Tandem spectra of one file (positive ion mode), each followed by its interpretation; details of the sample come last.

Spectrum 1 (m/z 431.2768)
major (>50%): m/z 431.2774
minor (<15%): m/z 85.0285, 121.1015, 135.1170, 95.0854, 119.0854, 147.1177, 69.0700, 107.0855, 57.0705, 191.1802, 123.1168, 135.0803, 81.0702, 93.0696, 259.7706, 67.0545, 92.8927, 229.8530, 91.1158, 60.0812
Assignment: C24H40NaO5+; most likely C24H40O5 as [M+Na]+. No structure assigned. (p = 0.91). Observed at 5.0 min.
Peak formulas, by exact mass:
  m/z 57.0705 C4H9+
  m/z 67.0545 C5H7+
  m/z 69.0700 C5H9+
  m/z 81.0702 C6H9+
  m/z 85.0285 C4H5O2+
  m/z 93.0696 C7H9+
  m/z 95.0854 C7H11+
  m/z 107.0855 C8H11+
  m/z 119.0854 C9H11+
  m/z 121.1015 C9H13+
  m/z 123.1168 C9H15+
  m/z 135.0803 C9H11O+
  m/z 135.1170 C10H15+
  m/z 147.1177 C11H15+
  m/z 191.1802 C14H23+
  m/z 431.2774 C24H40NaO5+ (precursor)

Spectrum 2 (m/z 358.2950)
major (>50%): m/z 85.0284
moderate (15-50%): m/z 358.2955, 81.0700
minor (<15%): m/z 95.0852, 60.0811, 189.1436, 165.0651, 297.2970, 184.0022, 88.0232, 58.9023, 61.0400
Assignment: Ion formula C20H40NO4+; adduct and structure open. Class: Fatty Acyls. (p = 0.97). Observed at 5.5 min.
Peak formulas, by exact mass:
  m/z 60.0811 C3H10N+
  m/z 81.0700 C6H9+
  m/z 85.0284 C4H5O2+
  m/z 95.0852 C7H11+
  m/z 358.2955 C20H40NO4+ (precursor)

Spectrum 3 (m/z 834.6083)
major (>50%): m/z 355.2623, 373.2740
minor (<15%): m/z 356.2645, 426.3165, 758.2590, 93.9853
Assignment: Ion formula C48H84NO10+; adduct and structure open. (p = 0.95). Observed at 5.0 min.
Peak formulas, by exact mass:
  m/z 355.2623 C24H35O2+
  m/z 373.2740 C24H37O3+
  m/z 426.3165 C31H40N+

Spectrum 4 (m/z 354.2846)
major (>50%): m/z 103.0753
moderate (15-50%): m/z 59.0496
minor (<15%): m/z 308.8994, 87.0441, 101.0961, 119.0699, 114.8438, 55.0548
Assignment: C17H40NO6+; most likely C17H36O6 as [M+NH4]+. No structure assigned. (p = 0.93). Observed at 5.6 min.
Possible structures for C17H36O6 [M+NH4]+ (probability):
  CCCCOCCOCCOCOCCOCCOCCCC: 0.32
  none of these: 0.68
Peak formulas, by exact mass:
  m/z 59.0496 C3H7O+
  m/z 87.0441 C4H7O2+
  m/z 103.0753 C5H11O2+

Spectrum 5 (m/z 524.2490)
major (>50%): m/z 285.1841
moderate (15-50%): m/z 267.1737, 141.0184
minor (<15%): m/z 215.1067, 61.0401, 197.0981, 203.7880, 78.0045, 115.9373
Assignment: C26H38NO10+; most likely C26H34O10 as [M+NH4]+. No structure assigned. (p = 0.95). Observed at 5.0 min.
Peak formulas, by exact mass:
  m/z 141.0184 C6H5O4+
  m/z 215.1067 C14H15O2+
  m/z 267.1737 C19H23O+
  m/z 285.1841 C19H25O2+

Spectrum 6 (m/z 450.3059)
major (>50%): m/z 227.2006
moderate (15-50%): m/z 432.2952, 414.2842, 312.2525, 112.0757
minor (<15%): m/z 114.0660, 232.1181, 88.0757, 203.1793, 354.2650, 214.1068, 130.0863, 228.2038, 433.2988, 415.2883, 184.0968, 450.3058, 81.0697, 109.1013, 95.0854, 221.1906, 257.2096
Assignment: Ion formula probably C22H44NO8+. (p = 0.83). Observed at 4.9 min.
Peak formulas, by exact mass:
  m/z 88.0757 C4H10NO+
  m/z 112.0757 C6H10NO+
  m/z 130.0863 C6H12NO2+
  m/z 203.1793 C15H23+
  m/z 214.1068 C10H16NO4+
  m/z 227.2006 C14H27O2+
  m/z 232.1181 C10H18NO5+
  m/z 312.2525 C18H34NO3+
  m/z 354.2650 C20H36NO4+ (loss of C2H8O4)
  m/z 414.2842 C22H40NO6+ (loss of 2 H2O)
  m/z 432.2952 C22H42NO7+ (loss of H2O)
  m/z 450.3058 C22H44NO8+ (precursor)

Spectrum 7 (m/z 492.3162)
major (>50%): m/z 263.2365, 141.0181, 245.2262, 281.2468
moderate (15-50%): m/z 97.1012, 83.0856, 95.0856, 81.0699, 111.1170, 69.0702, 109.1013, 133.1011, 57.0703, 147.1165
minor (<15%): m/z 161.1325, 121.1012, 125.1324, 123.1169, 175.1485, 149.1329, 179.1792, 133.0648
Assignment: C24H46NO9+; most likely C24H42O9 as [M+NH4]+. No structure assigned. Class: Fatty Acyls. (p = 0.95). Observed at 5.2 min.
Possible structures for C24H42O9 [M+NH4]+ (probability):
  CCCCCCC(CC=CCCCCCCCC(=O)O)OC1OC(C(=O)O)C(O)C(O)C1O (in silico): 0.08
  CCCCCCCCC=CC(CCCCCCC(=O)O)OC1OC(C(=O)O)C(O)C(O)C1O (in silico): 0.03
  none of these: 0.89
Peak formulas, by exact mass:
  m/z 57.0703 C4H9+
  m/z 69.0702 C5H9+
  m/z 81.0699 C6H9+
  m/z 83.0856 C6H11+
  m/z 95.0856 C7H11+
  m/z 97.1012 C7H13+
  m/z 109.1013 C8H13+
  m/z 111.1170 C8H15+
  m/z 121.1012 C9H13+
  m/z 123.1169 C9H15+
  m/z 125.1324 C9H17+
  m/z 133.0648 C9H9O+
  m/z 133.1011 C10H13+
  m/z 141.0181 C6H5O4+
  m/z 147.1165 C11H15+
  m/z 149.1329 C11H17+
  m/z 161.1325 C12H17+
  m/z 175.1485 C13H19+
  m/z 179.1792 C13H23+
  m/z 245.2262 C18H29+
  m/z 263.2365 C18H31O+
  m/z 281.2468 C18H33O2+

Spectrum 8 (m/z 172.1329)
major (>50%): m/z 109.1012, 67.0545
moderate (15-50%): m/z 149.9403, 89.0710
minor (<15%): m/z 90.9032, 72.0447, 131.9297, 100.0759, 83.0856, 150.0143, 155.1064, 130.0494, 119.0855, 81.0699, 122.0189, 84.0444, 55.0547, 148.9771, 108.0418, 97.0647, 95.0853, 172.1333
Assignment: C9H18NO2+; most likely C9H14O2 as [M+NH4]+. No structure assigned. (p = 0.91). Observed at 7.0 min.
Peak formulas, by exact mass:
  m/z 55.0547 C4H7+
  m/z 67.0545 C5H7+
  m/z 81.0699 C6H9+ (loss of C3H9NO2)
  m/z 83.0856 C6H11+ (loss of C3H7NO2)
  m/z 95.0853 C7H11+ (loss of C2H7NO2)
  m/z 97.0647 C6H9O+ (loss of C3H9NO)
  m/z 109.1012 C8H13+ (loss of CH5NO2)
  m/z 119.0855 C9H11+ (loss of 2 H2O + NH3)
  m/z 155.1064 C9H15O2+ (loss of NH3)
  m/z 172.1333 C9H18NO2+ (precursor)

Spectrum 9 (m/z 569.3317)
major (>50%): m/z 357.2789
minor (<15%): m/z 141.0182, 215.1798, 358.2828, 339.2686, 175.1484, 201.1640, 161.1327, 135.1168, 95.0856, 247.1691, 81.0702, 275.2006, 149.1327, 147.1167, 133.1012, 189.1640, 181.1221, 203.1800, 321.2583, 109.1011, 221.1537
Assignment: 23-carboxy-7-hydroxy-24-norcholan-3-yl b-D-glucopyranosiduronic acid, C30H48O10, [M+H]+, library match (level 2). SMILES CC(CCC(=O)O)C1CCC2C3C(O)CC4CC(OC5OC(C(=O)O)C(O)C(O)C5O)CCC4(C)C3CCC12C Ambiguous: CC(CCC(=O)O)C1CCC2C3CCC4CC(OC5OC(C(=O)O)C(O)C(O)C5O)CCC4(C)C3CC(O)C12C fits too. Observed at 4.9 min.
Peak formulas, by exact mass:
  m/z 109.1011 C8H13+
  m/z 133.1012 C10H13+
  m/z 135.1168 C10H15+
  m/z 141.0182 C6H5O4+
  m/z 147.1167 C11H15+
  m/z 149.1327 C11H17+
  m/z 161.1327 C12H17+
  m/z 175.1484 C13H19+
  m/z 181.1221 C11H17O2+
  m/z 189.1640 C14H21+
  m/z 201.1640 C15H21+
  m/z 203.1800 C15H23+
  m/z 215.1798 C16H23+
  m/z 221.1537 C14H21O2+
  m/z 247.1691 C16H23O2+
  m/z 275.2006 C18H27O2+
  m/z 339.2686 C24H35O+
  m/z 357.2789 C24H37O2+

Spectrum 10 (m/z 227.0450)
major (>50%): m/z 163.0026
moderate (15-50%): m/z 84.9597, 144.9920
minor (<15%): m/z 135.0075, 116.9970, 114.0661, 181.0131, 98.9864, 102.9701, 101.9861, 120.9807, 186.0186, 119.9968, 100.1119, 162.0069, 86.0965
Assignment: No annotation. Observed at 5.1 min.

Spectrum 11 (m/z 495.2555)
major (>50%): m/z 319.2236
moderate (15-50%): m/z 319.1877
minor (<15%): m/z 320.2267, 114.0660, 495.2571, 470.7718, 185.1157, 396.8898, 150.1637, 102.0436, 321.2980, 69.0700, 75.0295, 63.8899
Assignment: C24H40NaO9+; most likely C24H40O9 as [M+Na]+. No structure assigned. (p = 0.92). Observed at 5.0 min.
Peak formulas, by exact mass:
  m/z 69.0700 C5H9+
  m/z 185.1157 C8H18NaO3+
  m/z 319.1877 C17H28NaO4+
  m/z 319.2236 C18H32NaO3+
  m/z 495.2571 C24H40NaO9+ (precursor)

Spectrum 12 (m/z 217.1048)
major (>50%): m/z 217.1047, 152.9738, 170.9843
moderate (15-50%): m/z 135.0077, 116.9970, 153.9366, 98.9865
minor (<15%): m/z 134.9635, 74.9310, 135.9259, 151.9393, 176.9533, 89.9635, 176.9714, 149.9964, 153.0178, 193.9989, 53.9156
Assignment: No confident match or formula. Observed at 6.1 min.

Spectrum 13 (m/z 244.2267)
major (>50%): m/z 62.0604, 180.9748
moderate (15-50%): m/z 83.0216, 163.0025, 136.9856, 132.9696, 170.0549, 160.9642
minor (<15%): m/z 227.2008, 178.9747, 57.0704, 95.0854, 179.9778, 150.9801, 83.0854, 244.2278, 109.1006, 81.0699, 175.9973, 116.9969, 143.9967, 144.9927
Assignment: Lipid: NAE 12:0 (C14H29NO2, [M+H]+). Observed at 5.6 min.
Peak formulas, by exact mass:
  m/z 57.0704 C4H9+
  m/z 62.0604 C2H8NO+
  m/z 81.0699 C6H9+
  m/z 83.0854 C6H11+
  m/z 95.0854 C7H11+
  m/z 109.1006 C8H13+
  m/z 227.2008 C14H27O2+ (loss of NH3)
  m/z 244.2278 C14H30NO2+ (precursor)

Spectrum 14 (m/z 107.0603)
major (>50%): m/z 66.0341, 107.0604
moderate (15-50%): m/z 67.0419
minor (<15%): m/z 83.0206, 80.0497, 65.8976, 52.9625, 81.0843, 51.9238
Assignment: Ion formula C6H7N2+; adduct and structure open. (p = 1.00). Observed at 9.7 min.
Peak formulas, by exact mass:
  m/z 66.0341 C4H4N+ (loss of C2H3N)
  m/z 80.0497 C5H6N+ (loss of HCN)
  m/z 107.0604 C6H7N2+ (precursor)

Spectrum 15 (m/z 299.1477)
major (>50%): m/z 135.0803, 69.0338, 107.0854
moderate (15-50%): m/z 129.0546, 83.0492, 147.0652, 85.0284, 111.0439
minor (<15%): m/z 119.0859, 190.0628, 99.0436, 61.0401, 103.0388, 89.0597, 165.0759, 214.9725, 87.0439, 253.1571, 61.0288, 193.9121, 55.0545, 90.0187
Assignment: C15H23O6+; most likely C15H22O6 as [M+H]+. No structure assigned. (p = 0.98). Observed at 5.5 min.
Possible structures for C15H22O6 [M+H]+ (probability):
  Cc1ccc(C2OCC(O)C(C(O)C(O)CO)O2)cc1C: 0.14
  Cc1ccc(C2OC(CO)C(O)C(C(O)CO)O2)cc1C: 0.11
  Cc1ccc(C2OCC(O)C(C(O)C(O)CO)O2)c(C)c1: 0.05
  none of these: 0.70
Peak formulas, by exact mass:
  m/z 69.0338 C4H5O+
  m/z 83.0492 C5H7O+
  m/z 85.0284 C4H5O2+
  m/z 87.0439 C4H7O2+
  m/z 89.0597 C4H9O2+
  m/z 99.0436 C5H7O2+
  m/z 103.0388 C4H7O3+
  m/z 107.0854 C8H11+
  m/z 111.0439 C6H7O2+
  m/z 119.0859 C9H11+
  m/z 129.0546 C6H9O3+
  m/z 135.0803 C9H11O+
  m/z 147.0652 C6H11O4+
  m/z 165.0759 C6H13O5+

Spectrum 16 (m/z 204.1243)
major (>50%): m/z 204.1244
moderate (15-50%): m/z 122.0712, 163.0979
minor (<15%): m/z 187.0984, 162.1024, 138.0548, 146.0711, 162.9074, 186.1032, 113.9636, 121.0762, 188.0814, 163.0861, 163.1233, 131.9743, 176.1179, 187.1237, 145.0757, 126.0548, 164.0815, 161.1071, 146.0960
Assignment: Ion formula C10H14N5+; adduct and structure open. (p = 0.99). Observed at 11.8 min.
Peak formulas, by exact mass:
  m/z 121.0762 C7H9N2+ (loss of C3H5N3)
  m/z 122.0712 C6H8N3+ (loss of C4H6N2)
  m/z 145.0757 C9H9N2+ (loss of CH5N3)
  m/z 146.0711 C8H8N3+ (loss of C2H6N2)
  m/z 162.1024 C9H12N3+ (loss of CH2N2)
  m/z 163.0861 C7H9N5+•
  m/z 163.0979 C8H11N4+ (loss of C2H3N)
  m/z 187.0984 C10H11N4+ (loss of NH3)
  m/z 204.1244 C10H14N5+ (precursor)

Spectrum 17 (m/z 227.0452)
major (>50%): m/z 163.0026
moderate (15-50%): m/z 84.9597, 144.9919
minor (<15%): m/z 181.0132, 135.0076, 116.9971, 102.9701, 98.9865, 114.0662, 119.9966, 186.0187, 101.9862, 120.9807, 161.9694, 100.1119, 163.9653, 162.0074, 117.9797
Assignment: Unassigned. Observed at 5.6 min.

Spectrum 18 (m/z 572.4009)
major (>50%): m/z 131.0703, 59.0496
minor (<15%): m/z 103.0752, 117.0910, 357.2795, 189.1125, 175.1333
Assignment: C27H58NO11+; most likely C27H54O11 as [M+NH4]+. No structure assigned. (p = 0.99). Observed at 4.9 min.
Possible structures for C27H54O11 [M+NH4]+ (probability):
  CC(O)COC(C)COC(C)COC(C)COC(C)COC(C)COC(C)COC(C)COC(C)C(=O)O (in silico): 0.10
  CC(O)COC(C)COC(C)COC(C)C(=O)OC(C)COC(C)COC(C)COC(C)COC(C)CO: 0.08
  CC(O)COC(C)COC(C)COC(C)COC(C)COC(C)COC(C)COC(C)COCCC(=O)O: 0.07
  none of these: 0.75
Peak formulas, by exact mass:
  m/z 59.0496 C3H7O+
  m/z 103.0752 C5H11O2+
  m/z 117.0910 C6H13O2+
  m/z 131.0703 C6H11O3+
  m/z 189.1125 C9H17O4+

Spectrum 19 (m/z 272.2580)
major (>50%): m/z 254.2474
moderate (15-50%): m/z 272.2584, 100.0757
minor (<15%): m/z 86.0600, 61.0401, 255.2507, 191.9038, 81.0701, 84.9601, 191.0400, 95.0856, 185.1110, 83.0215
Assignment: C16H34NO2+; most likely C16H33NO2 as [M+H]+. No structure assigned. (p = 0.80). Observed at 5.1 min.
Possible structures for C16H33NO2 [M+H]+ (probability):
  CCCCCCCCCCCCN1CCOC(O)C1 (in silico): 0.11
  none of these: 0.89
Peak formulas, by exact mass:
  m/z 86.0600 C4H8NO+
  m/z 100.0757 C5H10NO+
  m/z 254.2474 C16H32NO+ (loss of H2O)
  m/z 272.2584 C16H34NO2+ (precursor)

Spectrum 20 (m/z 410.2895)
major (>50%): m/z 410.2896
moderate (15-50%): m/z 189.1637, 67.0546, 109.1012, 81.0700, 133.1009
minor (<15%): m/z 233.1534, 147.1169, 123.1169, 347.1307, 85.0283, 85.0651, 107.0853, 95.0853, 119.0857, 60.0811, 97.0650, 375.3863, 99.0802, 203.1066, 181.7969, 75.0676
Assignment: Ion formula C23H40NO5+; adduct and structure open. (p = 1.00). Observed at 5.0 min.
Peak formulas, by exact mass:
  m/z 60.0811 C3H10N+
  m/z 67.0546 C5H7+
  m/z 81.0700 C6H9+
  m/z 85.0283 C4H5O2+
  m/z 85.0651 C5H9O+
  m/z 95.0853 C7H11+
  m/z 97.0650 C6H9O+
  m/z 99.0802 C6H11O+
  m/z 107.0853 C8H11+
  m/z 109.1012 C8H13+
  m/z 119.0857 C9H11+
  m/z 123.1169 C9H15+
  m/z 133.1009 C10H13+
  m/z 147.1169 C11H15+
  m/z 189.1637 C14H21+
  m/z 203.1066 C13H15O2+
  m/z 233.1534 C15H21O2+
  m/z 410.2896 C23H40NO5+ (precursor)

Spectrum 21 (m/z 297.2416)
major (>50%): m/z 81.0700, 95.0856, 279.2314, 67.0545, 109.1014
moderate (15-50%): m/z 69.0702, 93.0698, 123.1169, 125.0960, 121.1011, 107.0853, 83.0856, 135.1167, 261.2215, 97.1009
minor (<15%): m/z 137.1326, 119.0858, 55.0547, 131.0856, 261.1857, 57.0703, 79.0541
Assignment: Ion formula C18H33O3+; adduct and structure open. (p = 1.00). Observed at 4.9 min.
Peak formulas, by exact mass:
  m/z 55.0547 C4H7+
  m/z 57.0703 C4H9+
  m/z 67.0545 C5H7+
  m/z 69.0702 C5H9+
  m/z 79.0541 C6H7+
  m/z 81.0700 C6H9+
  m/z 83.0856 C6H11+
  m/z 93.0698 C7H9+
  m/z 95.0856 C7H11+
  m/z 97.1009 C7H13+
  m/z 107.0853 C8H11+
  m/z 109.1014 C8H13+
  m/z 119.0858 C9H11+
  m/z 121.1011 C9H13+
  m/z 123.1169 C9H15+
  m/z 125.0960 C8H13O+
  m/z 131.0856 C10H11+
  m/z 135.1167 C10H15+
  m/z 137.1326 C10H17+
  m/z 261.2215 C18H29O+ (loss of 2 H2O)
  m/z 279.2314 C18H31O2+ (loss of H2O)

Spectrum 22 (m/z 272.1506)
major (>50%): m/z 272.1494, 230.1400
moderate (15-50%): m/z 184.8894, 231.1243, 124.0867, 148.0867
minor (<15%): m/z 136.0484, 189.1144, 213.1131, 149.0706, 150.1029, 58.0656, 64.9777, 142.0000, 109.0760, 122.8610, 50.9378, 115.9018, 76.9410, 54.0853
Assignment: Ion formula C14H18N5O+; adduct and structure open. This ion alone may not settle the call. (p = 0.95). Observed at 11.8 min.
Peak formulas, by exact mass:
  m/z 58.0656 C3H8N+
  m/z 109.0760 C6H9N2+
  m/z 124.0867 C6H10N3+
  m/z 148.0867 C8H10N3+
  m/z 149.0706 C8H9N2O+
  m/z 150.1029 C8H12N3+
  m/z 189.1144 C10H13N4+ (loss of C4H5NO)
  m/z 213.1131 C12H13N4+ (loss of C2H5NO)
  m/z 230.1400 C12H16N5+ (loss of C2H2O)
  m/z 231.1243 C12H15N4O+ (loss of C2H3N)
  m/z 272.1494 C14H18N5O+ (precursor)

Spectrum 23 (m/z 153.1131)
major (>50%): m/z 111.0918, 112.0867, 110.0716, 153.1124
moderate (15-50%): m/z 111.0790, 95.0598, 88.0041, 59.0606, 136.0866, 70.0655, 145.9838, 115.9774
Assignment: Ion formula C7H13N4+; adduct and structure open. (p = 1.00). Observed at 10.6 min.
Peak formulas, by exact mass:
  m/z 59.0606 C2H7N2+ (loss of C5H6N2)
  m/z 70.0655 C4H8N+ (loss of C3H5N3)
  m/z 95.0598 C5H7N2+ (loss of C2H6N2)
  m/z 110.0716 C5H8N3+ (loss of C2H5N)
  m/z 111.0918 C6H11N2+ (loss of CH2N2)
  m/z 112.0867 C5H10N3+ (loss of C2H3N)
  m/z 136.0866 C7H10N3+ (loss of NH3)
  m/z 153.1124 C7H13N4+ (precursor)

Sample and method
Organism: Homo sapiens
Instrument: Q Exactive
Study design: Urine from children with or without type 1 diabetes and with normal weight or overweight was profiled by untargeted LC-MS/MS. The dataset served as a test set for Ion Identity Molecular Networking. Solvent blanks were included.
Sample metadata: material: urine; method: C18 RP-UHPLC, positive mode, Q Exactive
Study: IIN - Seed Urine Data
